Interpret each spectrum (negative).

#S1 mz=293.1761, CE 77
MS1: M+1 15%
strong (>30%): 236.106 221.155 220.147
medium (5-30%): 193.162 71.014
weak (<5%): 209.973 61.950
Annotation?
Level 4: C17H25O4-. Retention 373 s.
Peaks: 236.106 C13H16O4-•; 221.155 C14H21O2- (C3H4O2 lost); 220.147 C14H20O2-•; 71.014 C3H3O2-

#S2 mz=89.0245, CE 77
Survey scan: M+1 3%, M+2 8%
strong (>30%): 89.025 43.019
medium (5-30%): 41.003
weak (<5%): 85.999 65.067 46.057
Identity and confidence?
Ion formula C3H5O3-; adduct and structure open. Retention 384 s.
Peaks: 89.025 C3H5O3- (precursor); 43.019 C2H3O- (CH2O2 lost); 41.003 C2HO- (CH4O2 lost)

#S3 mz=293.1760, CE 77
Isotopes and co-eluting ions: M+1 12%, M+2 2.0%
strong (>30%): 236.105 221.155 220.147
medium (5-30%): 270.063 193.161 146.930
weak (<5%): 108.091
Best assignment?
Precursor ion composition C17H25O4-; no structure assigned. Retention 380 s.
Peaks: 236.105 C13H16O4-•; 221.155 C14H21O2- (C3H4O2 lost); 220.147 C14H20O2-•; 193.161 C13H21O- (C4H4O3 lost)

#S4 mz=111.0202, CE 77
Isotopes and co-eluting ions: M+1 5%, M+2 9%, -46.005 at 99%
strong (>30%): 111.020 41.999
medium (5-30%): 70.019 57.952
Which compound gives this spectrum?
Ion formula C4H3N2O2-; adduct and structure open. Retention 403 s.
Peaks: 111.020 C4H3N2O2- (precursor); 41.999 CNO- (C3H3NO lost)

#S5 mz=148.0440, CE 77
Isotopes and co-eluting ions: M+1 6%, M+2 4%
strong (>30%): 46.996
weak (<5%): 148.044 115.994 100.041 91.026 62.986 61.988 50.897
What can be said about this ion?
C5H11NO2S, seen as [M-H]-; assigned to Methionine, CSCCC(N)C(=O)O. Likely class: Carboxylic acids and derivatives. Retention 373 s.
Ranked candidates for C5H11NO2S [M-H]-: Methionine, CSCCC(N)C(=O)O, p=90%; other, p=10%
Peaks: 148.044 C5H10NO2S- (precursor); 46.996 CH3S- (C4H7NO2 lost)

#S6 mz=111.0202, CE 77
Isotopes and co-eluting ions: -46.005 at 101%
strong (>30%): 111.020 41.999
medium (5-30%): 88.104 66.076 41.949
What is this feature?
Ion formula C4H3N2O2-; adduct and structure open. Retention 399 s.
Peaks: 111.020 C4H3N2O2- (precursor); 41.999 CNO- (C3H3NO lost)

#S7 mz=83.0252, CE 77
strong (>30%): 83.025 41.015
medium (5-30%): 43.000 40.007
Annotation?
Ion formula C3H3N2O-; adduct and structure open. Retention 393 s.
Ranked candidates for C3H4N2O [M-H]-: 1,3-Dihydroimidazol-2-one, O=c1[nH]cc[nH]1, p=26%; Cyanoacetamide, N#CCC(N)=O, p=5%; 4H-1,3-oxazol-5-imine, N=C1CN=CO1, p=5%; other, p=64%

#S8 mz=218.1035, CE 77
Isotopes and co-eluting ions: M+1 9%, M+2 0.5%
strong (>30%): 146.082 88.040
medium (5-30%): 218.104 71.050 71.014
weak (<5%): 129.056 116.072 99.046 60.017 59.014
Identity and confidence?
pantothenic acid, C9H17NO5, [M-H]-, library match (level 2). SMILES CC(C)(CO)C(O)C(=O)NCCC(=O)O. Compound class: Organic oxygen compounds > Organooxygen compounds. Retention 382 s.
Peaks: 218.104 C9H16NO5- (precursor); 146.082 C6H12NO3- (C3H4O2 lost); 129.056 C6H9O3- (C3H7NO2 lost); 116.072 C5H10NO2- (C4H6O3 lost); 99.046 C5H7O2- (C4H9NO3 lost); 88.040 C3H6NO2- (C6H10O3 lost); 71.050 C4H7O- (C5H9NO4 lost); 71.014 C3H3O2- (C6H13NO3 lost); 59.014 C2H3O2- acetate or sugar cross-ring ion

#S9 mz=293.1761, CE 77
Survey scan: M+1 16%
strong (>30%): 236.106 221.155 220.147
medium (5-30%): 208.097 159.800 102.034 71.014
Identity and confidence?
The ion is best explained as C17H25O4-. Retention 384 s.
Peaks: 236.106 C13H16O4-•; 221.155 C14H21O2- (C3H4O2 lost); 220.147 C14H20O2-•; 71.014 C3H3O2-

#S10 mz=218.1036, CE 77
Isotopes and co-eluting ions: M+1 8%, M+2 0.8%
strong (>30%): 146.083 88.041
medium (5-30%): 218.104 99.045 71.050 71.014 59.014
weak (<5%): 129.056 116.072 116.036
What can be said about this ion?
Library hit: pantothenic acid; C9H17NO5; [M-H]-; CC(C)(CO)C(O)C(=O)NCCC(=O)O. Compound class: Organic oxygen compounds > Organooxygen compounds. Retention 375 s.
Peaks: 218.104 C9H16NO5- (precursor); 146.083 C6H12NO3- (C3H4O2 lost); 129.056 C6H9O3- (C3H7NO2 lost); 116.072 C5H10NO2- (C4H6O3 lost); 116.036 C4H6NO3- (C5H10O2 lost); 99.045 C5H7O2- (C4H9NO3 lost); 88.041 C3H6NO2- (C6H10O3 lost); 71.050 C4H7O- (C5H9NO4 lost); 71.014 C3H3O2- (C6H13NO3 lost); 59.014 C2H3O2- acetate or sugar cross-ring ion

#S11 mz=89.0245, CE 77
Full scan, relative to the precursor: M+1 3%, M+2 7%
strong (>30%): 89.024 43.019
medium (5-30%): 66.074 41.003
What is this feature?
Ion formula C3H5O3-; adduct and structure open. Retention 388 s.
Peaks: 89.024 C3H5O3- (precursor); 43.019 C2H3O- (CH2O2 lost); 41.003 C2HO- (CH4O2 lost)

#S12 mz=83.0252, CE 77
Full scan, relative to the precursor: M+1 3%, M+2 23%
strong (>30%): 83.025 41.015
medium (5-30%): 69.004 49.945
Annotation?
Ion formula C3H3N2O-; adduct and structure open. Retention 396 s.
Ranked candidates for C3H4N2O [M-H]-: 1,3-Dihydroimidazol-2-one, O=c1[nH]cc[nH]1, p=26%; Cyanoacetamide, N#CCC(N)=O, p=5%; 4H-1,3-oxazol-5-imine, N=C1CN=CO1, p=4%; other, p=65%

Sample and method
Organism or sample type: Escherichia coli
Instrument: Thermo Orbitrap Exploris 240
Treatment: untreated growth control
Material: bacterial cell pellet
Time: 0 h
Strain: clinical isolate
Title: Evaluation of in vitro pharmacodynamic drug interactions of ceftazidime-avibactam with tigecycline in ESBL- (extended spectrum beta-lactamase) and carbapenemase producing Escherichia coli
